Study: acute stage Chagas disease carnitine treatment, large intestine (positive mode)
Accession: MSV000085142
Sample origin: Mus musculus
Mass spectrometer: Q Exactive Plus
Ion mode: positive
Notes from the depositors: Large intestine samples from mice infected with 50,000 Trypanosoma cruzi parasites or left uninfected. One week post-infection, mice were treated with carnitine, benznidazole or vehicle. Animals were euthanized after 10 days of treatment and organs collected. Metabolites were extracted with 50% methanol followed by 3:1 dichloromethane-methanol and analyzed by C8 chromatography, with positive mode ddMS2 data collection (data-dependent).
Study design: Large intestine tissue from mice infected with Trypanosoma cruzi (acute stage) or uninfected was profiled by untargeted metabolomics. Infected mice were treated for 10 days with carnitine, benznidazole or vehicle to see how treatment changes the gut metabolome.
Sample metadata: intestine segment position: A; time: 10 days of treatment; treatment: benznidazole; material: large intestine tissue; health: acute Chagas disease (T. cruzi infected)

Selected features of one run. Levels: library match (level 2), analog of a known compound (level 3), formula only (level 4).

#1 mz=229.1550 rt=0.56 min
(58.0658;5) (C3H8N+)
(60.0815;8) (C3H10N+)
(70.0657;41) (C4H8N+)
(72.0814;6) (C4H10N+)
(84.0812;11) (C5H10N+)
(85.0288;17) (C4H5O2+)
(86.0968;10) (C5H12N+)
(100.0760;8) (C5H10NO+)
(142.0862;25) (C7H12NO2+ loss of C4H9NO)
(229.1543;100) (precursor)
ID: The ion is C11H21N2O3+.

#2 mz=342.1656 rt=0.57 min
(70.0657;100) (C4H8N+)
(72.0814;9) (C4H10N+)
(84.0449;11) (C4H6NO+)
(84.0812;26) (C5H10N+)
(86.0968;8) (C5H12N+)
(110.0715;11) (C5H8N3+)
(116.0707;12) (C5H10NO2+)
(129.1022;14) (C6H13N2O+)
(199.1078;11) (C9H15N2O3+)
(227.1022;18) (C10H15N2O4+)
ID: Ion C15H24N3O6+, likely [M+H]+ of C15H23N3O6; structure open.
Structure candidates for C15H23N3O6 [M+H]+, most likely first: Glu-Pro-Pro, NC(CCC(=O)O)C(=O)N1CCCC1C(=O)N1CCCC1C(=O)O, p=7%; Pro-Glu-Pro, O=C(O)CCC(NC(=O)C1CCCN1)C(=O)N1CCCC1C(=O)O, p=6%; none of these, p=87%

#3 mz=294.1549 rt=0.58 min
(70.0657;55) (C4H8N+)
(72.0814;23) (C4H10N+)
(84.0449;25) (C4H6NO+)
(84.0812;100) (C5H10N+)
(86.0969;36) (C5H12N+)
(88.0397;22) (C3H6NO2+)
(120.0809;62) (C8H10N+)
(129.1022;24)
(230.1384;24) (C11H20NO4+ loss of CH2O2 + H2O)
(276.1436;61) (C12H22NO6+ loss of H2O)
ID: The ion is C12H24NO7+.

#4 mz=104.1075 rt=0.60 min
(53.0394;2) (C4H5+ loss of CH9NO)
(58.0658;4) (C3H8N+ loss of C2H6O)
(60.0451;4) (C2H6NO+ loss of C3H8)
(60.0815;25) (C3H10N+ loss of C2H4O)
(87.0445;2)
(95.0495;2)
(104.1073;100) (precursor)
ID: The ion is C5H14NO+. Possibly formed in the source.

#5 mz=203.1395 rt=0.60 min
(60.0451;18) (C2H6NO+)
(60.0815;24) (C3H10N+)
(70.0658;11) (C4H8N+)
(72.0814;16) (C4H10N+)
(84.0813;19) (C5H10N+)
(85.0289;100) (C4H5O2+)
(86.0969;59) (C5H12N+)
(112.1123;14) (C7H14N+ loss of C2H5NO3)
(132.1020;30) (C6H14NO2+ loss of C3H5NO)
(203.1371;13) (precursor)
ID: Ion C9H19N2O3+, likely [M+H]+ of C9H18N2O3; structure open. Class: Carboxylic acids and derivatives.

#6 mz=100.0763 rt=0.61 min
(55.0550;9) (C4H7+ loss of CH3NO)
(56.0502;15) (C3H6N+ loss of C2H4O)
(56.9655;3)
(58.0295;2) (C2H4NO+ loss of C3H6)
(59.0498;2) (C3H7O+ loss of C2H3N)
(60.0451;3) (C2H6NO+ loss of C3H4)
(82.0657;4) (C5H8N+ loss of H2O)
(85.0289;3)
(87.0045;3)
(100.0760;100) (precursor)
ID: The ion is C5H10NO+.
Structure candidates for C5H11NO2 [M+H-H2O]+, most likely first: 5-aminopentanoate, NCCCCC(=O)O, p=11%; none of these, p=89%

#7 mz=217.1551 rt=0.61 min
(60.0451;26) (C2H6NO+)
(60.0815;16) (C3H10N+)
(70.0657;13) (C4H8N+)
(72.0814;100) (C4H10N+)
(84.0813;17) (C5H10N+)
(85.0289;26) (C4H5O2+)
(86.0969;22) (C5H12N+)
(98.0604;15) (C5H8NO+)
(132.1019;14) (C6H14NO2+ loss of C4H7NO)
(217.1545;30) (precursor)
ID: Ion C10H21N2O3+, likely [M+H]+ of C10H20N2O3; structure open.
Structure candidates for C10H20N2O3 [M+H]+, most likely first: Valylvaline, CC(C)C(N)C(=O)NC(C(=O)O)C(C)C, p=18%; 2-(2-aminopentanoylamino)-3-methylbutanoic acid, CCCC(N)C(=O)NC(C(=O)O)C(C)C, p=4%; none of these, p=78%

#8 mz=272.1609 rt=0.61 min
(70.0657;100) (C4H8N+)
(72.0813;12) (C4H10N+)
(84.0449;9) (C4H6NO+)
(84.0812;36) (C5H10N+)
(86.0969;17) (C5H12N+)
(110.0713;6) (C5H8N3+)
(127.0866;15) (C6H11N2O+)
(129.1023;13) (C6H13N2O+)
(155.0814;10) (C7H11N2O2+)
(175.1190;9)
ID: Ion C12H22N3O4+, likely [M+H]+ of C12H21N3O4; structure open. Class: Polypeptides.

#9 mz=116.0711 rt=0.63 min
(55.0550;7) (C4H7+ loss of CH3NO2)
(59.0499;5) (C3H7O+ loss of C2H3NO)
(70.0657;100) (C4H8N+ loss of CH2O2)
(71.0690;4)
(72.0813;34) (C4H10N+ loss of CO2)
(87.0445;5) (C4H7O2+ loss of CH3N)
(101.0601;5)
(114.0664;21)
(116.0708;21) (precursor)
ID: The ion is C5H10NO2+. Possibly formed in the source.

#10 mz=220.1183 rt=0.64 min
(60.0451;26)
(86.0968;24) (C5H12N+)
(90.0553;100) (C3H8NO2+)
(98.0240;16) (C4H4NO2+)
(116.0343;12) (C4H6NO3+)
(124.0758;17) (C7H10NO+ loss of C2H8O4)
(132.1020;16)
(184.0968;18) (C9H14NO3+ loss of 2 H2O)
(202.1073;29) (C9H16NO4+ loss of H2O)
(220.1174;48) (precursor)
ID: C9H17NO5, [M+H]+: pantothenic acid or an isomer (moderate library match). CC(C)(CO)C(O)C(=O)NCCC(=O)O

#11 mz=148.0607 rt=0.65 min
(56.0502;16) (C3H6N+ loss of C2H4O4)
(79.0548;10)
(84.0449;100) (C4H6NO+ loss of CH2O2 + H2O)
(84.0812;32)
(93.0702;10)
(102.0553;23) (C4H8NO2+ loss of CH2O2)
(103.0545;36)
(104.0528;8)
(107.0494;11)
(130.0499;20) (C5H8NO3+ loss of H2O)
ID: C5H9NO4, seen as [M+H]+; assigned to glutamic acid, NC(CCC(=O)O)C(=O)O.
Structure candidates for C5H9NO4 [M+H]+, most likely first: glutamic acid, NC(CCC(=O)O)C(=O)O, p=96%; none of these, p=4%

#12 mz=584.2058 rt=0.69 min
(70.0657;68) (C4H8N+)
(84.0449;21) (C4H6NO+)
(84.0812;32) (C5H10N+)
(118.0320;22) (C4H8NOS+)
(147.0585;54) (C5H11N2OS+)
(149.0743;24) (C5H13N2OS+)
(177.0325;25)
(231.0437;38)
(325.0994;100)
(454.1415;30)
ID: Ion C21H38N5O10S2+, likely [M+H]+ of C21H37N5O10S2; structure open.
Structure candidates for C21H37N5O10S2 [M+H]+, most likely first: CC(C)(CO)C(O)C(=O)NCCC(=O)NCCSSCC(NC(=O)CCC(N)C(=O)O)C(=O)NCC(=O)O (in silico), p=23%; none of these, p=77%

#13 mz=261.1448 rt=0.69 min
(70.0658;39) (C4H8N+)
(72.0814;29) (C4H10N+)
(83.0609;27) (C4H7N2+)
(84.0449;81) (C4H6NO+)
(84.0813;59) (C5H10N+)
(85.0289;34) (C4H5O2+)
(86.0969;100) (C5H12N+)
(197.1283;31) (C10H17N2O2+ loss of CH2O2 + H2O)
(242.1507;30)
(243.1332;43) (C11H19N2O4+ loss of H2O)
ID: Ion C11H21N2O5+, likely [M+H]+ of C11H20N2O5; structure open.
Structure candidates for C11H20N2O5 [M+H]+, most likely first: glutamylisoleucine, CCC(C)C(NC(=O)C(N)CCC(=O)O)C(=O)O, p=6%; Glu-Leu, CC(C)CC(NC(=O)C(N)CCC(=O)O)C(=O)O, p=6%; Leu-Glu, CC(C)CC(N)C(=O)NC(CCC(=O)O)C(=O)O, p=4%; gamma-Glu-Ile, CCC(C)C(NC(=O)CCC(N)C(=O)O)C(=O)O, p=4%; none of these, p=80%

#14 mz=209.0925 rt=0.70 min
(74.0241;20) (C2H4NO2+)
(94.0655;100) (C6H8N+)
(118.0652;28) (C8H8N+ loss of C2H5NO3)
(120.0445;30) (C7H6NO+ loss of C3H7NO2)
(132.0444;12) (C8H6NO+ loss of C2H7NO2)
(136.0756;34) (C8H10NO+ loss of C2H3NO2)
(146.0599;68) (C9H8NO+ loss of CH5NO2)
(150.0548;22) (C8H8NO2+ loss of C2H5NO)
(174.0549;28) (C10H8NO2+ loss of H2O + NH3)
(192.0654;54) (C10H10NO3+ loss of NH3)
ID: Kynurenine, C10H12N2O3, [M+H]+, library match (level 2). SMILES Nc1ccccc1C(=O)CC(N)C(=O)O

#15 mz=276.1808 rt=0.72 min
(69.0705;22) (C5H9+)
(70.0657;43) (C4H8N+)
(84.0449;22) (C4H6NO+)
(84.0813;49) (C5H10N+)
(85.0289;100) (C4H5O2+)
(86.0968;29) (C5H12N+)
(113.0000;70)
(115.0755;23) (C6H11O2+)
(146.0600;25) (C9H8NO+)
(276.1801;51) (precursor)
ID: Level 3: CAR 6:0;O | C13H25NO5 | [M+H]+.

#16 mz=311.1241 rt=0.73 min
(70.0657;51)
(84.0448;72) (C4H6NO+)
(84.0812;20)
(119.0492;29) (C8H7O+)
(123.0441;46) (C7H7O2+)
(136.0756;100) (C8H10NO+)
(147.0438;20) (C9H7O2+)
(165.0545;71) (C9H9O3+)
(182.0810;86) (C9H12NO3+)
(311.1236;23) (precursor)
ID: Tentative: Glutamyltyrosine (C14H18N2O6, [M+H]+), NC(CCC(=O)NC(Cc1ccc(O)cc1)C(=O)O)C(=O)O, or a close isomer. Could also be alpha-Glutamyl-Tyrosine (NC(CCC(=O)O)C(=O)NC(Cc1ccc(O)cc1)C(=O)O).

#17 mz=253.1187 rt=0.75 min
(60.0451;75) (C2H6NO+)
(70.0657;39) (C4H8N+)
(72.0814;19) (C4H10N+)
(84.0813;46) (C5H10N+)
(86.0969;21) (C5H12N+)
(120.0809;100) (C8H10N+)
(136.0757;33) (C8H10NO+)
(137.0459;58)
(166.0862;64) (C9H12NO2+ loss of C3H5NO2)
(253.1182;25) (precursor)
ID: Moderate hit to Ser-phe, NC(CO)C(=O)NC(Cc1ccccc1)C(=O)O; C12H16N2O4 as [M+H]+. The formula is firmer than the structure.

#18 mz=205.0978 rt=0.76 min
(85.0289;23)
(86.0968;23)
(118.0652;30) (C8H8N+ loss of C3H5NO2)
(132.0808;10) (C9H10N+ loss of C2H3NO2)
(132.1019;16)
(144.0807;17) (C10H10N+ loss of CH3NO2)
(146.0600;81) (C9H8NO+ loss of C2H5NO)
(159.0915;10) (C10H11N2+ loss of CH2O2)
(188.0705;100) (C11H10NO2+ loss of NH3)
(189.0740;12)
ID: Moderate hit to Tryptophan, NC(Cc1c[nH]c2ccccc12)C(=O)O; C11H12N2O2 as [M+H]+. The formula is firmer than the structure. Alternative with the same formula: O=C(O)CNCc1c[nH]c2ccccc12.

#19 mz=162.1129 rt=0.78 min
(56.0502;11) (C3H6N+)
(60.0815;31) (C3H10N+)
(84.0448;65) (C4H6NO+ loss of C3H10O2)
(85.0288;17) (C4H5O2+ loss of C3H11NO)
(100.0760;17) (C5H10NO+ loss of C2H6O2)
(102.0917;11) (C5H12NO+ loss of C2H4O2)
(103.0393;39) (C4H7O3+ loss of C3H9N)
(116.0707;31) (C5H10NO2+ loss of C2H6O)
(130.0499;13)
(162.1123;100) (precursor)
ID: The ion is C7H16NO3+.

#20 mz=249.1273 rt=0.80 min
(55.0550;13) (C4H7+)
(70.0657;35) (C4H8N+)
(72.0813;100) (C4H10N+)
(84.0448;17) (C4H6NO+)
(84.0812;26) (C5H10N+)
(85.0288;56) (C4H5O2+)
(86.0969;30) (C5H12N+)
(118.0864;27) (C5H12NO2+)
(137.0457;54)
(150.0582;15) (C5H12NO2S+ loss of C5H9NO)
ID: Ion C10H21N2O3S+, likely [M+H]+ of C10H20N2O3S; structure open.

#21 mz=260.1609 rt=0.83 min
(70.0657;23) (C4H8N+)
(83.0608;31) (C4H7N2+)
(84.0448;78) (C4H6NO+)
(84.0812;34) (C5H10N+)
(86.0968;100) (C5H12N+)
(100.0760;26) (C5H10NO+)
(132.1019;31) (C6H14NO2+)
(197.1283;28) (C10H17N2O2+ loss of CH5NO2)
(242.1499;43) (C11H20N3O3+ loss of H2O)
(243.1332;39) (C11H19N2O4+ loss of NH3)
ID: Ion C11H22N3O4+, likely [M+H]+ of C11H21N3O4; structure open.

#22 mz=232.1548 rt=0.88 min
(60.0815;8) (C3H10N+)
(85.0288;100) (C4H5O2+)
(86.0322;4)
(173.0807;10) (C8H13O4+ loss of C3H9N)
(232.1540;33) (precursor)
ID: [M+H]+ of CAR 4:0, C11H21NO4; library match, given at the level the spectrum supports.

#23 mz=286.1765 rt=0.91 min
(55.0549;12) (C4H7+)
(70.0657;100) (C4H8N+)
(72.0813;63) (C4H10N+)
(84.0448;16) (C4H6NO+)
(84.0812;51) (C5H10N+)
(86.0968;37) (C5H12N+)
(105.0702;12) (C8H9+)
(113.0597;12) (C6H9O2+)
(129.1022;20) (C6H13N2O+)
(195.0655;11)
ID: Ion C13H24N3O4+, likely [M+H]+ of C13H23N3O4; structure open.

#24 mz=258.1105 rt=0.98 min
(70.0657;28) (C4H8N+)
(72.0813;13) (C4H10N+)
(84.0449;14) (C4H6NO+)
(84.0812;27) (C5H10N+)
(86.0969;46) (C5H12N+)
(100.0760;27) (C5H10NO+)
(104.1073;100) (C5H14NO+)
(124.9999;24) (C2H6O4P+)
(128.1071;27) (C7H14NO+)
(258.1084;23) (precursor)
ID: The ion is C8H21NO6P+.

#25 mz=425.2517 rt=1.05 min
(70.0657;56) (C4H8N+)
(84.0449;21) (C4H6NO+)
(84.0813;46) (C5H10N+)
(86.0968;21) (C5H12N+)
(110.0715;100) (C5H8N3+)
(120.0809;33) (C8H10N+)
(129.1020;20) (C6H13N2O+)
(164.1183;30) (C9H14N3+)
(209.1394;32)
(237.1343;45) (C11H17N4O2+)
ID: Ion C19H33N6O5+, likely [M+H]+ of C19H32N6O5; structure open.
Structure candidates for C19H32N6O5 [M+H]+, most likely first: CCC(C)C(NC(=O)C(NC(=O)C(N)Cc1cnc[nH]1)C(C)C)C(=O)NCC(=O)O (in silico), p=12%; CC(C)CC(NC(=O)C(NC(=O)C(N)Cc1cnc[nH]1)C(C)C)C(=O)NCC(=O)O (in silico), p=7%; none of these, p=81%

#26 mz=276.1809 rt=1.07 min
(70.0657;27) (C4H8N+)
(72.0814;11) (C4H10N+)
(84.0449;13) (C4H6NO+)
(84.0813;24) (C5H10N+)
(85.0289;100) (C4H5O2+)
(86.0969;20) (C5H12N+)
(113.0000;20)
(120.0809;13) (C8H10N+)
(154.9415;10)
(276.1801;53) (precursor)
ID: Level 3: CAR 6:0;O | C13H25NO5 | [M+H]+.

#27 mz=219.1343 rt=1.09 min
(56.9655;51)
(60.0451;75) (C2H6NO+)
(72.0813;100) (C4H10N+)
(90.0553;81) (C3H8NO2+)
(132.1019;79) (C6H14NO2+ loss of C3H5NO2)
(136.9311;60)
(154.9316;46)
(154.9418;80)
(172.9421;54)
(172.9526;54)
ID: Ion C9H19N2O4+, likely [M+H]+ of C9H18N2O4; structure open.

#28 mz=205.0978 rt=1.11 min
(118.0652;32) (C8H8N+ loss of C3H5NO2)
(132.0809;10) (C9H10N+ loss of C2H3NO2)
(143.0731;4)
(144.0808;18) (C10H10N+ loss of CH3NO2)
(146.0600;88) (C9H8NO+ loss of C2H5NO)
(147.0634;8)
(159.0915;8) (C10H11N2+ tryptophan immonium)
(170.0599;6) (C11H8NO+ loss of H2O + NH3)
(188.0705;100) (C11H10NO2+ loss of NH3)
(189.0740;13)
ID: Putatively Tryptophan (C11H12N2O2, [M+H]+): NC(Cc1c[nH]c2ccccc12)C(=O)O

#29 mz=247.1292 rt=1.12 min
(70.0658;47) (C4H8N+)
(72.0814;36) (C4H10N+)
(81.0704;20) (C6H9+)
(84.0813;50) (C5H10N+)
(85.0289;32) (C4H5O2+)
(86.0969;100) (C5H12N+)
(120.0809;18) (C8H10N+)
(129.1022;18) (C6H13N2O+)
(132.1019;31) (C6H14NO2+)
(201.1234;25) (C9H17N2O3+ loss of CH2O2)
ID: Ion C10H19N2O5+, likely [M+H]+ of C10H18N2O5; structure open.
Structure candidates for C10H18N2O5 [M+H]+, most likely first: Asp-Ile, CCC(C)C(NC(=O)C(N)CC(=O)O)C(=O)O, p=9%; aspartylleucine, CC(C)CC(NC(=O)C(N)CC(=O)O)C(=O)O, p=4%; none of these, p=87%

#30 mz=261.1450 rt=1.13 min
(69.0705;9)
(70.0657;8)
(84.0449;55) (C4H6NO+)
(84.0812;8)
(86.0968;100) (C5H12N+)
(130.0499;11) (C5H8NO3+)
(132.1019;53) (C6H14NO2+)
(198.1125;10) (C10H16NO3+ loss of CH5NO2)
(244.1174;9) (C11H18NO5+ loss of NH3)
(261.1450;20) (precursor)
ID: C11H20N2O5, seen as [M+H]+. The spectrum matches gamma-Glutamylleucine, C(CC(=O)NC(CC(C)C)C(=O)O)C(N)C(=O)O (MSI level 2). A positional isomer or stereoisomer could give the same spectrum.

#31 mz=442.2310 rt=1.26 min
(70.0657;100) (C4H8N+)
(72.0813;8) (C4H10N+)
(84.0449;19) (C4H6NO+)
(84.0813;20) (C5H10N+)
(86.0969;11) (C5H12N+)
(101.0712;14) (C4H9N2O+)
(110.0716;10) (C5H8N3+)
(116.0707;12) (C5H10NO2+)
(129.1025;12) (C6H13N2O+)
(141.1024;9) (C7H13N2O+)
ID: Ion C19H32N5O7+, likely [M+H]+ of C19H31N5O7; structure open.

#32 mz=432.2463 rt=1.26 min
(56.0502;15) (C3H6N+)
(70.0657;100) (C4H8N+)
(72.0814;51) (C4H10N+)
(83.0609;24) (C4H7N2+)
(84.0449;50) (C4H6NO+)
(84.0813;72) (C5H10N+)
(86.0968;81) (C5H12N+)
(102.0551;16) (C4H8NO2+)
(110.0715;20) (C5H8N3+)
(129.1022;25) (C6H13N2O+)
ID: Ion C18H34N5O7+, likely [M+H]+ of C18H33N5O7; structure open.
Structure candidates for C18H33N5O7 [M+H]+, most likely first: CC(C)CC(NC(=O)C(N)CCC(N)=O)C(=O)NC(C)C(=O)NC(C(=O)O)C(C)O (in silico), p=14%; CCC(C)C(NC(=O)C(N)CCC(N)=O)C(=O)NC(C)C(=O)NC(C(=O)O)C(C)O (in silico), p=4%; none of these, p=82%

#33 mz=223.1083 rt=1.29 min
(70.0658;15) (C4H8N+)
(81.0704;5)
(84.0812;10) (C5H10N+)
(86.0969;13) (C5H12N+)
(120.0810;100) (C8H10N+)
(121.0844;8)
(136.0757;7)
(143.1179;6)
(166.0863;38) (C9H12NO2+ loss of C2H3NO)
(177.1023;16) (C10H13N2O+ loss of CH2O2)
ID: Level 3: C11H14N2O3 | [M+H]+ | Glycyl-L-phenylalanine or isomer | NCC(=O)NC(Cc1ccccc1)C(=O)O

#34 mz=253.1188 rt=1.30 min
(60.0451;62) (C2H6NO+)
(69.0705;19) (C5H9+)
(70.0657;38) (C4H8N+)
(72.0814;20) (C4H10N+)
(84.0813;51) (C5H10N+)
(86.0969;27) (C5H12N+)
(120.0810;100) (C8H10N+)
(136.0619;23)
(166.0863;62) (C9H12NO2+ loss of C3H5NO2)
(253.1178;22) (precursor)
ID: Tentative: Ser-phe (C12H16N2O4, [M+H]+), NC(CO)C(=O)NC(Cc1ccccc1)C(=O)O, or a close isomer.

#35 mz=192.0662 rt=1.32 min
(56.0502;11) (C3H6N+)
(98.0604;11)
(104.0532;15)
(105.9633;14)
(135.0441;19) (C8H7O2+ loss of C2H3NO)
(144.0655;13)
(146.0600;100) (C9H8NO+ loss of CH2O2)
(162.0549;15) (C9H8NO2+ loss of CH2O)
(190.0499;11)
(192.0650;11) (precursor)
ID: The ion is C10H10NO3+.

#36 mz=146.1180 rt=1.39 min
(71.0497;18) (C4H7O+ loss of C3H9NO)
(84.0449;42) (C4H6NO+ loss of C3H10O)
(84.0813;35) (C5H10N+ loss of C2H6O2)
(86.0969;100) (C5H12N+ loss of C2H4O2)
(99.0444;49)
(102.0555;10) (C4H8NO2+ loss of C3H8)
(118.0653;10)
(121.9663;19)
(123.9644;10)
(130.0500;10)
ID: The ion is C7H16NO2+.

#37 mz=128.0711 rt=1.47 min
(55.0186;11) (C3H3O+ loss of C3H7NO)
(55.0550;14) (C4H7+ loss of C2H3NO2)
(57.0343;6) (C3H5O+ loss of C3H5NO)
(57.0455;16)
(71.0497;11) (C4H7O+ loss of C2H3NO)
(82.0656;72) (C5H8N+ loss of CH2O2)
(84.0449;100) (C4H6NO+ loss of C2H4O)
(84.0813;19) (C5H10N+ loss of CO2)
(110.0238;11)
(128.0706;34) (precursor)
ID: The ion is C6H10NO2+.

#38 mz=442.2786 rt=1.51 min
(70.0657;100) (C4H8N+)
(72.0813;11) (C4H10N+)
(84.0450;12) (C4H6NO+)
(84.0813;15) (C5H10N+)
(86.0968;22) (C5H12N+)
(110.0715;8) (C5H8N3+)
(129.1022;9) (C6H13N2O+)
(152.0568;9) (C5H6N5O+)
(255.1451;8) (C11H19N4O3+)
(442.2769;44) (precursor)
ID: Ion C19H36N7O5+, likely [M+H]+ of C19H35N7O5; structure open. Class: Polypeptides.
